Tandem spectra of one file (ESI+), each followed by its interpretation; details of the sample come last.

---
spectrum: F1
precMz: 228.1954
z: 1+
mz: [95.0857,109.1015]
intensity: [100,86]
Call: Ion formula C13H26NO2+; adduct and structure open. Estimated probability 0.99. Observed at 839 s. Energy setting: 50.
Annotated peaks: m/z 95.0857 C7H11+ (loss of C6H15NO2); m/z 109.1015 C8H13+ (loss of C5H13NO2)

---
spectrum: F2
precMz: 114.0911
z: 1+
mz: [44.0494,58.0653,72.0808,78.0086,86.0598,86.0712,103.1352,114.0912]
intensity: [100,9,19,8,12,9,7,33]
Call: Ion formula C6H12NO+; adduct and structure open. Estimated probability 0.97. Observed at 840 s. Energy setting: 50.
Annotated peaks: m/z 44.0494 C2H6N+ (loss of C4H6O); m/z 58.0653 C3H8N+ (loss of C3H4O); m/z 72.0808 C4H10N+ (loss of C2H2O); m/z 86.0598 C4H8NO+ (loss of C2H4); m/z 114.0912 C6H12NO+ precursor

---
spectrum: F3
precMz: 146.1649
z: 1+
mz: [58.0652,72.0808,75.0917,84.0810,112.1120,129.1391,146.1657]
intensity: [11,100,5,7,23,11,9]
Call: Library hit: spermidine; C7H19N3; [M+H]+; NCCCCNCCCN. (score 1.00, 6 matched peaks). Observed at 840 s. Energy setting: 50.
Annotated peaks: m/z 58.0652 C3H8N+ (loss of C4H12N2); m/z 72.0808 C4H10N+ from *CCCCN; m/z 75.0917 C3H11N2+ (loss of C4H9N); m/z 129.1391 C7H17N2+ (loss of NH3); m/z 146.1657 C7H20N3+ precursor

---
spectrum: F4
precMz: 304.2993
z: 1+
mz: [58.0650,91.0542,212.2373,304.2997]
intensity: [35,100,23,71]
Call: Ion formula C21H38N+; adduct and structure open. Likely class: Benzene and substituted derivatives. Estimated probability 1.00. Observed at 841 s. Energy setting: 50.
Annotated peaks: m/z 58.0650 C3H8N+; m/z 91.0542 C7H7+; m/z 212.2373 C14H30N+ (loss of C7H8); m/z 304.2997 C21H38N+ precursor

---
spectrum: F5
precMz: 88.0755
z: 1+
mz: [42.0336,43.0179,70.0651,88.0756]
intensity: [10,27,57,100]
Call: C4H10NO+; most likely C4H9NO as [M+H]+. No structure assigned. Estimated probability 0.92. Observed at 841 s. Energy setting: 50.
Possible structures for C4H9NO [M+H]+ (probability): Dimethylacetamide, CC(=O)N(C)C: 19%; N-ethylacetamide, CCNC(C)=O: 6%; 2-(1-Aziridinyl)ethanol, OCCN1CC1: 4%; none of these: 71%
Annotated peaks: m/z 42.0336 C2H4N+ (loss of C2H6O); m/z 43.0179 C2H3O+ (loss of C2H7N); m/z 70.0651 C4H8N+ (loss of H2O); m/z 88.0756 C4H10NO+ precursor

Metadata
Sample origin: Homo sapiens (uninfected)
MS platform: Thermo Orbitrap Exploris 240
Sample: time: 8 h; treatment: vehicle (DMSO); material: red blood cells; health: uninfected; chromatography: HILIC; Atlantis Premier BEH Z-HILIC (100 x 2.1mm, 1.7um)
Dataset: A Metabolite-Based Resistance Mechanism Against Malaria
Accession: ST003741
